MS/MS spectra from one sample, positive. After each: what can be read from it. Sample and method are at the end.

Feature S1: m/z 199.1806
'72.0449','66'(C3H6NO+) '74.0970','1000'(C4H12N+) '83.0859','77'(C6H11+) '95.0497','50'(C6H7O+) '100.0761','297'(C5H10NO+ (loss of C6H13N))
'109.0286','27' '111.0446','23' '128.9506','45' '139.0390','193' '146.9616','25'
'167.0339','72' '176.0123','27' '194.9432','49' '199.1805','278'(C11H23N2O+ precursor)
-> Likely formula C11H22N2O ([M+H]+, ion C11H23N2O+). Estimated probability 0.92. Retention time: 1.6 min.
Possible structures for C11H22N2O [M+H]+ (probability): 3-cyclohexyl-1,1-diethylurea, CCN(CC)C(=O)NC1CCCCC1 0.20; not listed 0.80

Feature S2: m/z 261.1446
'69.0704','48' '84.0449','428'(C4H6NO+) '86.0969','1000'(C5H12N+) '102.0552','17'(C4H8NO2+) '114.0551','12'
'130.0500','150'(C5H8NO3+) '132.1020','362'(C6H14NO2+) '166.9461','18' '170.1178','52'(C9H16NO2+ (loss of C2H5NO3)) '194.9411','26'
'198.1126','138'(C10H16NO3+ (loss of CH5NO2)) '212.9506','33' '244.1177','81'(C11H18NO5+ (loss of NH3)) '261.1430','31'(C11H21N2O5+ precursor)
-> Level 2: gamma-Glutamylleucine | C11H20N2O5 | [M+H]+ | CC(C)CC(NC(=O)CCC(N)C(=O)O)C(=O)O Isomers are not excluded. Retention time: 1.7 min.

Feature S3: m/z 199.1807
'72.0449','43'(C3H6NO+) '74.0970','1000'(C4H12N+) '83.0861','71'(C6H11+) '95.0495','45'(C6H7O+) '100.0761','314'(C5H10NO+ (loss of C6H13N))
'111.0438','27' '117.1026','32' '128.9508','44' '139.0389','154' '146.9610','28'
'167.0340','80' '193.9473','24' '194.9438','48' '199.1808','234'(C11H23N2O+ precursor)
-> Likely formula C11H22N2O ([M+H]+, ion C11H23N2O+). Estimated probability 0.93. Retention time: 1.6 min.
Possible structures for C11H22N2O [M+H]+ (probability): 3-cyclohexyl-1,1-diethylurea, CCN(CC)C(=O)NC1CCCCC1 0.20; not listed 0.80

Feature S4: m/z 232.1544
'60.0814','92'(C3H10N+) '85.0289','1000'(C4H5O2+) '88.8946','30' '107.0489','33' '166.9957','44'
'168.0653','69' '173.0810','90'(C8H13O4+ (loss of C3H9N)) '174.1276','57' '182.9901','66' '183.8843','37'
'209.0416','60' '232.1543','195'(C11H22NO4+ precursor)
-> CAR 4:0, C11H21NO4, [M+H]+; acylcarnitine by its class-specific fragments. Retention time: 1.3 min.

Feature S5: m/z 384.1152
'74.0970','85' '121.8745','52' '136.0619','72'(C5H6N5+ protonated adenine) '162.0780','140'(C7H8N5+) '188.0557','72'(C7H10NO5+)
'192.0513','73' '206.0673','132' '234.0629','105'(C9H8N5O3+) '252.0727','1000' '265.0862','55'
'278.0524','48' '303.3314','69'
-> S-N6-succinyladenosine, C14H17N5O8, [M+H]+, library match (level 2). SMILES O=C(O)CC(Nc1ncnc2c1ncn2C1OC(CO)C(O)C1O)C(=O)O. Retention time: 1.5 min.

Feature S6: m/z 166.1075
'56.0500','95'(C3H6N+) '58.0657','73'(C3H8N+) '60.0450','25' '74.0606','86'(C3H8NO+ (loss of C3H8O3)) '114.9711','93'
'116.9659','40' '118.0865','798'(C5H12NO2+ (loss of CH4O2)) '120.0809','459' '122.0812','67'(C4H12NO3+ (loss of C2H4O)) '137.9874','102'
'138.0548','42' '139.9823','47' '142.9665','115' '166.1074','1000'(C6H16NO4+ precursor)
-> Ion formula C6H16NO4+; adduct and structure open. Estimated probability 1.00. Retention time: 1.4 min.
Possible structures for C6H15NO4 [M+H]+ (probability): 2-hydroxy-N,N-bis(2-hydroxyethyl)ethanamine oxide, [O-][N+](CCO)(CCO)CCO 0.45; not listed 0.55

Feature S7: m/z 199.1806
'55.0548','32' '72.0449','51'(C3H6NO+) '74.0971','1000'(C4H12N+) '83.0860','67'(C6H11+) '95.0495','39'
'100.0761','280'(C5H10NO+ (loss of C6H13N)) '117.1022','31' '128.9509','38' '139.0389','116' '146.9616','30'
'167.0339','49' '193.9471','20' '194.9432','51' '199.1809','230'(C11H23N2O+ precursor)
-> Likely formula C11H22N2O ([M+H]+, ion C11H23N2O+). Estimated probability 0.93. Retention time: 1.5 min.
Possible structures for C11H22N2O [M+H]+ (probability): 3-cyclohexyl-1,1-diethylurea, CCN(CC)C(=O)NC1CCCCC1 0.20; not listed 0.80

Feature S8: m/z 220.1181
'69.0705','43'(C5H9+) '72.0450','135'(C3H6NO+) '85.0653','131'(C5H9O+) '90.0554','1000'(C3H8NO2+) '90.9480','43'
'98.0239','108'(C4H4NO2+) '103.0757','97'(C5H11O2+ (*C(O)C(C)(C)CO)) '116.0345','151'(C4H6NO3+ (*C(=O)NCCC(=O)O)) '124.0760','150'(C7H10NO+ (loss of C2H8O4)) '142.0864','77'(C7H12NO2+ (loss of C2H6O3))
'184.0970','205'(C9H14NO3+ (loss of 2 H2O)) '196.9380','138' '202.1073','266'(C9H16NO4+ (loss of H2O)) '220.1169','175'(C9H18NO5+ precursor)
-> Level 2: pantothenic acid | C9H17NO5 | [M+H]+ | CC(C)(CO)C(O)C(=O)NCCC(=O)O. Retention time: 1.3 min.

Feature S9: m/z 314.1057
'84.0454','46'(C4H6NO+) '119.0491','59'(C8H7O+) '121.0656','105'(C8H9O+) '123.0443','176'(C7H7O2+) '133.0319','237'(C5H9O2S+ (*C(CCSC)C(=O)O))
'135.0679','79' '147.0442','97'(C9H7O2+) '160.0969','1000'(C7H14NO3+) '165.0550','111'(C9H9O3+ (*C(Cc1ccc(O)cc1)C(=O)O)) '174.0907','49'
'218.8705','47' '220.0971','65'(C12H14NO3+ (loss of C2H6O2S)) '230.8957','43' '268.1000','268'
-> [M+H]+ of C14H19NO5S: CSCCC(NC(Cc1ccc(O)cc1)C(=O)O)C(=O)O. Estimated probability 0.95. Retention time: 1.4 min.
Possible structures for C14H19NO5S [M+H]+ (probability): CSCCC(NC(Cc1ccc(O)cc1)C(=O)O)C(=O)O 0.95; not listed 0.05

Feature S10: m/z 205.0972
'74.0240','13'(C2H4NO2+) '118.0655','117'(C8H8N+ (loss of C3H5NO2)) '132.0808','72'(C9H10N+ (loss of C2H3NO2)) '143.0730','16' '144.0808','175'(C10H10N+ (loss of CH3NO2))
'146.0600','965'(C9H8NO+ (loss of C2H5NO)) '159.0916','116'(C10H11N2+ (loss of CH2O2)) '160.0752','17'(C10H10NO+ (loss of CH3NO)) '170.0598','52'(C11H8NO+ (loss of H2O + NH3)) '180.0141','19'
'188.0705','1000'(C11H10NO2+ (loss of NH3)) '194.9424','23'
-> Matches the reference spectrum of Tryptophan. Formula C11H12N2O2, ion [M+H]+, structure NC(Cc1c[nH]c2ccccc12)C(=O)O. Ambiguous: O=C(O)CNCc1c[nH]c2ccccc12 fits too. Retention time: 1.8 min.

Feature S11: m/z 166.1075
'56.0500','93'(C3H6N+) '58.0658','49'(C3H8N+) '74.0606','76'(C3H8NO+ (loss of C3H8O3)) '114.9713','94' '116.9665','31'
'118.0865','809'(C5H12NO2+ (loss of CH4O2)) '120.0810','233' '122.0813','34'(C4H12NO3+ (loss of C2H4O)) '132.9609','36' '137.9867','112'
'138.0550','55' '139.9823','46' '142.9670','135' '166.1074','1000'(C6H16NO4+ precursor)
-> Ion formula C6H16NO4+; adduct and structure open. Estimated probability 1.00. Retention time: 1.6 min.
Possible structures for C6H15NO4 [M+H]+ (probability): 2-hydroxy-N,N-bis(2-hydroxyethyl)ethanamine oxide, [O-][N+](CCO)(CCO)CCO 0.45; not listed 0.55

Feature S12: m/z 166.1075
'56.0501','90'(C3H6N+) '58.0657','61'(C3H8N+) '74.0604','81'(C3H8NO+ (loss of C3H8O3)) '114.9712','117' '116.9668','34'
'118.0865','916'(C5H12NO2+ (loss of CH4O2)) '120.0810','449' '122.0819','30' '137.9869','90' '138.0545','33'
'139.9825','39' '142.9667','131' '148.0391','30' '166.1075','1000'(C6H16NO4+ precursor)
-> Ion formula C6H16NO4+; adduct and structure open. Estimated probability 1.00. Retention time: 1.5 min.
Possible structures for C6H15NO4 [M+H]+ (probability): 2-hydroxy-N,N-bis(2-hydroxyethyl)ethanamine oxide, [O-][N+](CCO)(CCO)CCO 0.45; not listed 0.55

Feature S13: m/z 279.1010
'56.0502','319'(C3H6N+) '61.0114','87'(C2H5S+) '84.0448','717'(C4H6NO+) '98.0726','45' '102.0552','118'(C4H8NO2+ (*CCC(N)C(=O)O))
'104.0532','1000'(C4H10NS+) '130.0504','219'(C5H8NO3+ (*C(=O)CCC(N)C(=O)O)) '133.0320','799'(C5H9O2S+ (*C(CCSC)C(=O)O)) '150.0582','829'(C5H12NO2S+ (*NC(CCSC)C(=O)O)) '168.0654','141'(C8H10NO3+)
'170.0631','49'(C8H12NOS+) '216.0691','113'(C9H14NO3S+ (loss of CH5NO2)) '262.0755','45'(C10H16NO5S+ (loss of NH3)) '279.0999','49'(C10H19N2O5S+ precursor)
-> Putatively gamma-Glutamylmethionine (C10H18N2O5S, [M+H]+): O=C(O)C(CCSC)NC(=O)CCC(N)C(=O)O. Retention time: 1.2 min.

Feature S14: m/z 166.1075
'56.0502','79'(C3H6N+) '58.0658','56'(C3H8N+) '74.0606','93'(C3H8NO+ (loss of C3H8O3)) '114.9712','83' '116.9665','46'
'118.0865','893'(C5H12NO2+ (loss of CH4O2)) '120.0811','166' '122.0809','44'(C4H12NO3+ (loss of C2H4O)) '132.9612','42' '137.9869','87'
'138.0549','47' '142.9668','112' '148.0397','54' '166.1075','1000'(C6H16NO4+ precursor)
-> Ion formula C6H16NO4+; adduct and structure open. Estimated probability 1.00. Retention time: 1.8 min.
Possible structures for C6H15NO4 [M+H]+ (probability): 2-hydroxy-N,N-bis(2-hydroxyethyl)ethanamine oxide, [O-][N+](CCO)(CCO)CCO 0.45; not listed 0.55

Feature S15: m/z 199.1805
'55.0550','24' '63.0792','21' '72.0450','66'(C3H6NO+) '74.0970','1000'(C4H12N+) '83.0861','74'(C6H11+)
'89.9084','21' '95.0495','21' '100.0762','272'(C5H10NO+ (loss of C6H13N)) '120.0573','31' '128.9508','19'
'139.0392','50' '146.9612','30' '194.9432','43' '199.1806','240'(C11H23N2O+ precursor)
-> Likely formula C11H22N2O ([M+H]+, ion C11H23N2O+). Estimated probability 0.95. Retention time: 1.3 min.
Possible structures for C11H22N2O [M+H]+ (probability): 3-cyclohexyl-1,1-diethylurea, CCN(CC)C(=O)NC1CCCCC1 0.20; not listed 0.80

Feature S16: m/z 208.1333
'58.0658','35'(C3H8N+) '59.0735','36' '60.0815','248'(C3H10N+) '79.0547','35'(C6H7+) '92.0171','14'
'103.0546','267'(C8H7+) '107.0495','228'(C7H7O+) '131.0494','475'(C9H7O+ (loss of C3H11NO)) '148.0425','45' '149.0599','182'(C9H9O2+ (loss of C3H9N))
'174.9850','26' '184.9697','91' '203.9383','29' '208.1333','1000'(C12H18NO2+ precursor)
-> Ion formula C12H18NO2+; adduct and structure open. Estimated probability 1.00. Retention time: 1.4 min.

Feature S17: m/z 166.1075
'56.0503','116'(C3H6N+) '58.0657','51'(C3H8N+) '74.0606','83'(C3H8NO+ (loss of C3H8O3)) '78.9504','32' '107.0494','35'
'114.9711','101' '118.0865','767'(C5H12NO2+ (loss of CH4O2)) '120.0810','655' '122.0816','54'(C4H12NO3+ (loss of C2H4O)) '137.9871','70'
'138.0547','52' '139.9824','41' '142.9668','109' '166.1075','1000'(C6H16NO4+ precursor)
-> Ion formula C6H16NO4+; adduct and structure open. Estimated probability 1.00. Retention time: 1.3 min.
Possible structures for C6H15NO4 [M+H]+ (probability): 2-hydroxy-N,N-bis(2-hydroxyethyl)ethanamine oxide, [O-][N+](CCO)(CCO)CCO 0.45; not listed 0.55

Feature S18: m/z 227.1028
'69.0704','36' '70.0658','454'(C4H8N+ pyrrolinium (proline/pyrrolidine immonium)) '84.0450','655'(C4H6NO+ (*C1CCC(=O)N1)) '86.0969','87' '116.0709','1000'(C5H10NO2+)
'181.0972','93'(C9H13N2O2+ (loss of CH2O2)) '203.9381','47' '209.0927','61'(C10H13N2O3+ (loss of H2O)) '227.1027','157'(C10H15N2O4+ precursor)
-> [M+H]+ of PyroGlu-Pro (C10H14N2O4); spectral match. O=C1CCC(C(=O)N2CCCC2C(=O)O)N1. Retention time: 1.4 min.

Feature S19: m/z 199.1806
'55.0549','20' '69.0703','22' '72.0450','64'(C3H6NO+) '74.0970','1000'(C4H12N+) '83.0859','62'(C6H11+)
'95.0494','53'(C6H7O+) '100.0761','334'(C5H10NO+ (loss of C6H13N)) '128.9505','43' '135.9447','25' '139.0393','174'
'146.9618','22' '167.0341','62' '194.9433','60' '199.1806','258'(C11H23N2O+ precursor)
-> Likely formula C11H22N2O ([M+H]+, ion C11H23N2O+). Likely class: Organic carbonic acids and derivatives. Estimated probability 0.94. Retention time: 1.7 min.
Possible structures for C11H22N2O [M+H]+ (probability): 3-cyclohexyl-1,1-diethylurea, CCN(CC)C(=O)NC1CCCCC1 0.20; not listed 0.80

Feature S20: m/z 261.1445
'56.0502','11'(C3H6N+) '69.0706','40' '84.0449','396'(C4H6NO+) '86.0969','1000'(C5H12N+) '102.0552','15'(C4H8NO2+)
'130.0500','140'(C5H8NO3+) '132.1020','367'(C6H14NO2+) '166.9461','17' '170.1178','49'(C9H16NO2+ (loss of C2H5NO3)) '194.9410','26'
'198.1123','156'(C10H16NO3+ (loss of CH5NO2)) '212.9511','41' '244.1174','75'
-> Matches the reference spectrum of gamma-Glutamylleucine. Formula C11H20N2O5, ion [M+H]+, structure CC(C)CC(NC(=O)CCC(N)C(=O)O)C(=O)O. Stereochemistry is not determined. Retention time: 1.8 min.

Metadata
Source given for the study: environmental samples
Mass spectrometer: Q Exactive HF
Preparation in this study: Seawater extracted on PPL solid phase cartridges; algal tissue extracts; LC-MS/MS on Q Exactive HF.
Study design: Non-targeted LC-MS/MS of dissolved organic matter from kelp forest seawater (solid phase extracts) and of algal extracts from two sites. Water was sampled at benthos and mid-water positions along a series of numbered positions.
Material: algal tissue extract
Setting: kelp forest site 1
Study: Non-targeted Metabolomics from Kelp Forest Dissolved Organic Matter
